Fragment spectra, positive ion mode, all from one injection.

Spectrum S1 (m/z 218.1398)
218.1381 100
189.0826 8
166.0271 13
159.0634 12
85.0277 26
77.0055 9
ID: The ion is C10H20NO4+. RT = 0.5 min.
Fragment ions: 85.0277 C4H5O2+ (loss of C6H15NO2); 159.0634 C7H11O4+ (loss of C3H9N); 218.1381 C10H20NO4+ (precursor)

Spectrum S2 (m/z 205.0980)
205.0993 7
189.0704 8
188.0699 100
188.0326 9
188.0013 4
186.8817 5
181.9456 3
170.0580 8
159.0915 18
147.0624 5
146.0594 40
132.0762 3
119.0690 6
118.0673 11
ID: Tryptophan, C11H12N2O2, [M+H]+, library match (level 2). SMILES NC(Cc1c[nH]c2ccccc12)C(=O)O The isomer O=C(O)CNCc1c[nH]c2ccccc12 fits about as well. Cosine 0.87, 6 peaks. RT = 1.3 min.
Fragment ions: 146.0594 C9H8NO+ (loss of C2H5NO); 159.0915 C10H11N2+ (loss of CH2O2); 188.0699 C11H10NO2+ (loss of NH3); 205.0993 C11H13N2O2+ (precursor)

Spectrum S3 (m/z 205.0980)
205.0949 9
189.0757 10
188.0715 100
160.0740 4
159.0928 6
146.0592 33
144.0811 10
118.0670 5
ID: Level 2: Tryptophan | C11H12N2O2 | [M+H]+ | NC(Cc1c[nH]c2ccccc12)C(=O)O Ambiguous: O=C(O)CNCc1c[nH]c2ccccc12 fits too. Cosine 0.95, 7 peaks. RT = 1.3 min.
Fragment ions: 118.0670 C8H8N+ (loss of C3H5NO2); 144.0811 C10H10N+ (loss of CH3NO2); 146.0592 C9H8NO+ (loss of C2H5NO); 159.0928 C10H11N2+ (loss of CH2O2); 160.0740 C10H10NO+ (loss of CH3NO); 188.0715 C11H10NO2+ (loss of NH3); 205.0949 C11H13N2O2+ (precursor)

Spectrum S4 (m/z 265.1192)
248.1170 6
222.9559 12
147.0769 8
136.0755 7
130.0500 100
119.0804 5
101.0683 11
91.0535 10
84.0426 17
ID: [M+H]+, C13H16N2O4, NC(=O)CCC(NC(=O)Cc1ccccc1)C(=O)O, Phenylacetylglutamine [level 2]. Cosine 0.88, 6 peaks. RT = 2.2 min.
Fragment ions: 84.0426 C4H6NO+ (loss of C9H11NO3); 91.0535 C7H7+ benzyl/tropylium; 130.0500 C5H8NO3+ (loss of C8H9NO); 136.0755 C8H10NO+ (loss of C5H7NO3); 147.0769 C5H11N2O3+ (loss of C8H6O)

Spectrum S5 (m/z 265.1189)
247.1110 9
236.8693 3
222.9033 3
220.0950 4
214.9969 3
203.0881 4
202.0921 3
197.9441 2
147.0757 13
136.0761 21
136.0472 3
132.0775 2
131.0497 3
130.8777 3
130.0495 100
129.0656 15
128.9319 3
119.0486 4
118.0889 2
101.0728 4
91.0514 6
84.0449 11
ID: Level 2: Phenylacetylglutamine | C13H16N2O4 | [M+H]+ | OC(=O)C(CCC(N)=O)NC(=O)Cc1ccccc1. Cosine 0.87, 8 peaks. RT = 2.2 min.
Fragment ions: 84.0449 C4H6NO+ (loss of C9H11NO3); 91.0514 C2H7N2O2+ (loss of C11H10O2); 101.0728 C4H9N2O+ (loss of C9H8O3); 129.0656 C5H9N2O2+ (loss of C8H8O2); 130.0495 C5H8NO3+ (loss of C8H9NO); 136.0761 C8H10NO+ (loss of C5H7NO3); 147.0757 C5H11N2O3+ (loss of C8H6O)

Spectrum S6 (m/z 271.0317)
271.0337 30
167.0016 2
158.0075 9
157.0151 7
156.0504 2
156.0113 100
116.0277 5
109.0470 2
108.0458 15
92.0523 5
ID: [M+H]+, C9H10N4O2S2, Cc1nnc(NS(=O)(=O)c2ccc(N)cc2)s1, sulfamethizole [level 2]. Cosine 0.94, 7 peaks. RT = 2.4 min.
Fragment ions: 108.0458 C6H6NO+ (loss of C3H5N3OS2); 116.0277 C3H6N3S+ (loss of C6H5NO2S); 156.0113 C6H6NO2S+ (loss of C3H5N3S); 158.0075 C6H8NS2+ (loss of C3H3N3O2); 271.0337 C9H11N4O2S2+ (precursor)

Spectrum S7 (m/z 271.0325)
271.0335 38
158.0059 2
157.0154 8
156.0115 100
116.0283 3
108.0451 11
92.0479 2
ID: [M+H]+ of sulfamethizole (C9H10N4O2S2); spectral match. Cc1nnc(NS(=O)(=O)c2ccc(N)cc2)s1 Regioisomers cannot be ruled out by MS2. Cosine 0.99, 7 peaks. RT = 2.5 min.
Fragment ions: 92.0479 C6H6N+ (loss of C3H5N3O2S2); 108.0451 C6H6NO+ (loss of C3H5N3OS2); 116.0283 C3H6N3S+ (loss of C6H5NO2S); 156.0115 C6H6NO2S+ (loss of C3H5N3S); 271.0335 C9H11N4O2S2+ (precursor)

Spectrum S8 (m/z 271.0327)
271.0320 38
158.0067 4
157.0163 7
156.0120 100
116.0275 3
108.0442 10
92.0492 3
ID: C9H10N4O2S2, seen as [M+H]+. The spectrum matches sulfamethizole, Cc1nnc(NS(=O)(=O)c2ccc(N)cc2)s1 (MSI level 2). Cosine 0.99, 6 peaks. RT = 2.5 min.
Fragment ions: 92.0492 C6H6N+ (loss of C3H5N3O2S2); 108.0442 C6H6NO+ (loss of C3H5N3OS2); 116.0275 C3H6N3S+ (loss of C6H5NO2S); 156.0120 C6H6NO2S+ (loss of C3H5N3S); 271.0320 C9H11N4O2S2+ (precursor)

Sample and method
Species: Homo sapiens
Instrument: maXis
Preparation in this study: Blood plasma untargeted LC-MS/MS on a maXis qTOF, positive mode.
Sample metadata: method: LC-MS/MS positive mode maXis; time: 480 min after dosing; treatment: probe drugs (omeprazole, dextromethorphan, caffeine, midazolam); material: blood plasma; clinical group: before antibiotics
Study: INN - Drug Metabolism Blood
MassIVE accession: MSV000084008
